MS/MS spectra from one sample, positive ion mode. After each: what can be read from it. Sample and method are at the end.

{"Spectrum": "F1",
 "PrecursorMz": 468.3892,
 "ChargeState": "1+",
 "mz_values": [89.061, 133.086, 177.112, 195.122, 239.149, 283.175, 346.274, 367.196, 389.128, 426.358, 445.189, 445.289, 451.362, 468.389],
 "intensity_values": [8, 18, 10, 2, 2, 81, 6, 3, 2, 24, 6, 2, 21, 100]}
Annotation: C24H54NO7+; most likely C24H50O7 as [M+NH4]+. No structure assigned. Likely class: Organooxygen compounds. Confidence 0.96. Elutes at 1.6 min.
Annotated peaks: 468.389: C24H54NO7+ precursor | 451.362: C24H51O7+ | 283.175: C12H27O7+
Candidates for C24H50O7 [M+NH4]+, with the chance of each: 0.45 Hexaethylene glycol monododecyl ether, CCCCCCCCCCCCOCCOCCOCCOCCOCCOCCO | 0.04 CCCCCCCCCCC(C)OCCOCCOCCOCCOCCOCCO (in silico) | 0.03 CCCCCCCC(CCCC)OCCOCCOCCOCCOCCOCCO | 0.48 none of these

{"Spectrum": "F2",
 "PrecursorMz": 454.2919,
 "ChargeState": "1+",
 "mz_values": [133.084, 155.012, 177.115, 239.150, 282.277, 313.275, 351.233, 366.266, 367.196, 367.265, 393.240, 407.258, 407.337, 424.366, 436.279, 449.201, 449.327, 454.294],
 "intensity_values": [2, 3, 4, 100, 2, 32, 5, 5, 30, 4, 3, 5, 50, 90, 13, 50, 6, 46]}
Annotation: lysophosphatidylethanolamine; LPE 16:0; C21H44NO7P; [M+H]+. The spectrum gives chain length, not branching or attachment site. Elutes at 1.6 min.
Annotated peaks: 454.294: C21H45NO7P+ precursor | 407.258: C20H40O6P+ | 366.266: C21H36NO4+ | 313.275: C19H37O3+

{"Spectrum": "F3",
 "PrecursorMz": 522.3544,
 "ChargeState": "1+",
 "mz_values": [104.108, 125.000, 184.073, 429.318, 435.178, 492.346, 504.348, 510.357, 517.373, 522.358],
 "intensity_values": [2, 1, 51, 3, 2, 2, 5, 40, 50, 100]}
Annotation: Fragments are those of a lysophosphatidylcholine. Mass fits LPC 18:1, C26H52NO7P, as [M+H]+. Elutes at 1.7 min.
Annotated peaks: 522.358: C26H53NO7P+ precursor | 504.348: C26H51NO6P+ | 492.346: C25H51NO6P+ | 184.073: C5H15NO4P+ | 104.108: C5H14NO+

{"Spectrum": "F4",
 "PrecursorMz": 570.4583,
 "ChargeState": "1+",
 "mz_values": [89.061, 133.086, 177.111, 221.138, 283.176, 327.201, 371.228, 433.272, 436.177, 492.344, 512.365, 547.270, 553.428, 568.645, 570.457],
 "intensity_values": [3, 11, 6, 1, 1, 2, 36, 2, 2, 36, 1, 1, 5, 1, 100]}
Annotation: C29H64NO9+; most likely C29H60O9 as [M+NH4]+. No structure assigned. Confidence 0.91. Elutes at 1.8 min.
Annotated peaks: 570.457: C29H64NO9+ precursor | 553.428: C29H61O9+ | 371.228: C16H35O9+ | 327.201: C14H31O8+ | 283.176: C12H27O7+ | 177.111: C8H17O4+ | 133.086: C6H13O3+
Candidates for C29H60O9 [M+NH4]+, with the chance of each: 0.23 CCCCCCCCCCCC(C)OCCOCCOCCOCCOCCOCCOCCOCCO | 0.06 CCCCCCCCCCCCCOCCOCCOCCOCCOCCOCCOCCOCCO | 0.03 CCCCCCC(CCCCCC)OCCOCCOCCOCCOCCOCCOCCOCCO (in silico) | 0.68 none of these

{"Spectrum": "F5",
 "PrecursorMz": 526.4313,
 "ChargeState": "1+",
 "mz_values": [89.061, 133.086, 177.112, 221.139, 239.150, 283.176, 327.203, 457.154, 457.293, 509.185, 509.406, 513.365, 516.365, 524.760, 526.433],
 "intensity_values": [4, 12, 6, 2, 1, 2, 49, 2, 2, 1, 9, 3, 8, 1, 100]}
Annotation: C27H60NO8+; most likely C27H56O8 as [M+NH4]+. No structure assigned. Likely class: Organooxygen compounds. Confidence 0.90. Elutes at 1.9 min.
Annotated peaks: 526.433: C27H60NO8+ precursor | 509.406: C27H57O8+ | 327.203: C14H31O8+ | 283.176: C12H27O7+

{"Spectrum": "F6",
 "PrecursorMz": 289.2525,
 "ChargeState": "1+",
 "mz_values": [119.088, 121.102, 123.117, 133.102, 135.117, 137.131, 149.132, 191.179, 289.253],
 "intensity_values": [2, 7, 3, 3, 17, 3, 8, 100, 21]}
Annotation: The ion is C20H33O+. Confidence 1.00. Elutes at 2.1 min.
Annotated peaks: 289.253: C20H33O+ precursor | 191.179: C14H23+ | 149.132: C11H17+ | 135.117: C10H15+

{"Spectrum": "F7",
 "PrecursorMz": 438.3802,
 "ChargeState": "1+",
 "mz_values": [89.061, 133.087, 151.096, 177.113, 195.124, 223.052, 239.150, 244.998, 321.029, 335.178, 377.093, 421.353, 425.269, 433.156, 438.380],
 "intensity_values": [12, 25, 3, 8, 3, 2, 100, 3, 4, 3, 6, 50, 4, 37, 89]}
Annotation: C23H52NO6+; most likely C23H48O6 as [M+NH4]+. No structure assigned. Likely class: Organooxygen compounds. Confidence 0.98. Elutes at 2.1 min.
Annotated peaks: 438.380: C23H52NO6+ precursor | 421.353: C23H49O6+ | 239.150: C10H23O6+
Candidates for C23H48O6 [M+NH4]+, with the chance of each: 0.16 2-[2-[2-[2-(2-tridecoxyethoxy)ethoxy]ethoxy]ethoxy]ethanol, CCCCCCCCCCCCCOCCOCCOCCOCCOCCO | 0.06 CCCCCCCCCCCC(C)OCCOCCOCCOCCOCCO (in silico) | 0.78 none of these

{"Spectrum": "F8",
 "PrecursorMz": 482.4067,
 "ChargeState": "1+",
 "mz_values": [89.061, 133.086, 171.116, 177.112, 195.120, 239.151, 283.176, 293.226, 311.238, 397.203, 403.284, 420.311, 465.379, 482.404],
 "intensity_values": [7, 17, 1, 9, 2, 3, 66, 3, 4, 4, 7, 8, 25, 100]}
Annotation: C25H56NO7+; most likely C25H52O7 as [M+NH4]+. No structure assigned. Likely class: Organooxygen compounds. Confidence 0.92. Elutes at 2.1 min.
Annotated peaks: 482.404: C25H56NO7+ precursor | 465.379: C25H53O7+ | 283.176: C12H27O7+
Candidates for C25H52O7 [M+NH4]+, with the chance of each: 0.22 CCCCCCCCCCCCCOCCOCCOCCOCCOCCOCCO | 0.10 CCCCCCCCCCCC(C)OCCOCCOCCOCCOCCOCCO (in silico) | 0.68 none of these

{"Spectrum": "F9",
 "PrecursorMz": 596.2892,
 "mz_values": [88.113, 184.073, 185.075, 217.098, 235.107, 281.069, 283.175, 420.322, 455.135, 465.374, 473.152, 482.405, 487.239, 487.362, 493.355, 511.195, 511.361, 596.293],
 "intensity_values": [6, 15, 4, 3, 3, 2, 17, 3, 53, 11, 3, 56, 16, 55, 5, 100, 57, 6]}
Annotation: Unassigned. Elutes at 2.1 min.

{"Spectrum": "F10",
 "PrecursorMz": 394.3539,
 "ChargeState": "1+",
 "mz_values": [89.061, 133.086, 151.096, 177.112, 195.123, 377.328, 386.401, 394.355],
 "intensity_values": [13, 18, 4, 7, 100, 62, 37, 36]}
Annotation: C21H48NO5+; most likely C21H44O5 as [M+NH4]+. No structure assigned. Likely class: Organooxygen compounds. Confidence 0.94. Elutes at 2.2 min.
Annotated peaks: 394.355: C21H48NO5+ precursor | 377.328: C21H45O5+ | 195.123: C8H19O5+ | 151.096: C6H15O4+
Candidates for C21H44O5 [M+NH4]+, with the chance of each: 0.26 2-[2-[2-(2-tridecoxyethoxy)ethoxy]ethoxy]ethanol, CCCCCCCCCCCCCOCCOCCOCCOCCO | 0.03 2-[2-[2-[2-(11-methyldodecoxy)ethoxy]ethoxy]ethoxy]ethanol, CC(C)CCCCCCCCCCOCCOCCOCCOCCO | 0.71 none of these

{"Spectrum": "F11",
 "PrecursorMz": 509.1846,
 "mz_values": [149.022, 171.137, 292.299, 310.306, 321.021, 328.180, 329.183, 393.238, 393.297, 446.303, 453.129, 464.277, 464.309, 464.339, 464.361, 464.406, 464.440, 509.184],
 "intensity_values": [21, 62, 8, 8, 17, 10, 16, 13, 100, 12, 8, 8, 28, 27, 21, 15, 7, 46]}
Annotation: No annotation. Elutes at 2.2 min.

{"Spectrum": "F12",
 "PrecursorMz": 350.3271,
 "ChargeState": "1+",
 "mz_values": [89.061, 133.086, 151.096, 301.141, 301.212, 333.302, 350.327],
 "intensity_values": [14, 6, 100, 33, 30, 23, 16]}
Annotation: C19H44NO4+; most likely C19H40O4 as [M+NH4]+. No structure assigned. Likely class: Organooxygen compounds. Confidence 0.95. Elutes at 2.3 min.
Annotated peaks: 350.327: C19H44NO4+ precursor | 333.302: C19H41O4+ | 151.096: C6H15O4+
Candidates for C19H40O4 [M+NH4]+, with the chance of each: 0.50 2-[2-(2-tridecoxyethoxy)ethoxy]ethanol, CCCCCCCCCCCCCOCCOCCOCCO | 0.50 none of these

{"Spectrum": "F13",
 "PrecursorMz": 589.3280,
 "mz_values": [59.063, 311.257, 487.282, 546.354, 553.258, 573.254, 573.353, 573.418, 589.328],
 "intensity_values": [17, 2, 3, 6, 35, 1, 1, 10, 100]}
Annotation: Not annotated. Elutes at 2.3 min.

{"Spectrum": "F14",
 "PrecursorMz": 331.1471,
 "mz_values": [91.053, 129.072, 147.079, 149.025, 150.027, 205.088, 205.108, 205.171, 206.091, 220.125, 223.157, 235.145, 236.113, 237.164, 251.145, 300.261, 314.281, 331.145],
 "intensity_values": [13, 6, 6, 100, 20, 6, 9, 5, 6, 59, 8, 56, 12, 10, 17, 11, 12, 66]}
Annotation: Unknown. Elutes at 2.4 min.

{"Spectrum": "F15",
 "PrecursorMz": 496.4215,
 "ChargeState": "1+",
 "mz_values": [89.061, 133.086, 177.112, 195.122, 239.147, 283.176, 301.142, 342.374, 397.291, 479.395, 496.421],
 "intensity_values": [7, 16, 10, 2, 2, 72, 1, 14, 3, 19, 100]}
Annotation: C26H58NO7+; most likely C26H54O7 as [M+NH4]+. No structure assigned. Likely class: Organooxygen compounds. Confidence 0.98. Elutes at 2.4 min.
Annotated peaks: 496.421: C26H58NO7+ precursor | 479.395: C26H55O7+ | 342.374: C22H48NO+ | 283.176: C12H27O7+
Candidates for C26H54O7 [M+NH4]+, with the chance of each: 0.30 3,6,9,12,15,18-Hexaoxadotriacontan-1-ol, CCCCCCCCCCCCCCOCCOCCOCCOCCOCCOCCO | 0.07 CCCCCCCCCCCCC(C)OCCOCCOCCOCCOCCOCCO (in silico) | 0.63 none of these

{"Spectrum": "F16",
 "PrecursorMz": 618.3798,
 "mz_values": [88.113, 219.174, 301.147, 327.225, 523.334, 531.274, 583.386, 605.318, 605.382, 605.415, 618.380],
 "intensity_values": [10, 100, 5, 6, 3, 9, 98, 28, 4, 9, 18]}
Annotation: No annotation. Elutes at 2.5 min.

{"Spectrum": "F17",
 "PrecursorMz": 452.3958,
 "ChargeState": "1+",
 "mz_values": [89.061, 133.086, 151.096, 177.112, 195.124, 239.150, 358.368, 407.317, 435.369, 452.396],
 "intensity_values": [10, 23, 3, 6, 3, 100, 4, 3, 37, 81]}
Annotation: C24H54NO6+; most likely C24H50O6 as [M+NH4]+. No structure assigned. Likely class: Organooxygen compounds. Confidence 0.98. Elutes at 2.5 min.
Annotated peaks: 452.396: C24H54NO6+ precursor | 435.369: C24H51O6+ | 358.368: C22H48NO2+ | 239.150: C10H23O6+
Candidates for C24H50O6 [M+NH4]+, with the chance of each: 0.43 CCCCCCCCCCCCCCOCCOCCOCCOCCOCCO | 0.05 CCCCCCCCCCCCC(C)OCCOCCOCCOCCOCCO (in silico) | 0.52 none of these

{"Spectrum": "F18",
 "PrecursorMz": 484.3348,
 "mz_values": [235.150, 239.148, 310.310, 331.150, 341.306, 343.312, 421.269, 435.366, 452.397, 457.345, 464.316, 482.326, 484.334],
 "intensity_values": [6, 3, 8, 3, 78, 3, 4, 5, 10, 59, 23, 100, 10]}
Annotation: No annotation. Elutes at 2.5 min.

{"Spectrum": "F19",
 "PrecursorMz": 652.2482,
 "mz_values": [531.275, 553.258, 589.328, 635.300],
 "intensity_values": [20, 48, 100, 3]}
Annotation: No annotation. Elutes at 2.6 min.

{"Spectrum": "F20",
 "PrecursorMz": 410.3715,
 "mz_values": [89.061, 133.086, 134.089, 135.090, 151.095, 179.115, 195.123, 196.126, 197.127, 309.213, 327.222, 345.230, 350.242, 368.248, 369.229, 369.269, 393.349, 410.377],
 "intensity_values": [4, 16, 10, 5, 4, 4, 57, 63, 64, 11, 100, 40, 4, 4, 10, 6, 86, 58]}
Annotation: Unassigned. Elutes at 2.6 min.

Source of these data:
Source: Mus musculus
Time: 1 year old
Genotype: Abca1/Abcg1 double knockout, cone specific
Material: retinal tissue
Data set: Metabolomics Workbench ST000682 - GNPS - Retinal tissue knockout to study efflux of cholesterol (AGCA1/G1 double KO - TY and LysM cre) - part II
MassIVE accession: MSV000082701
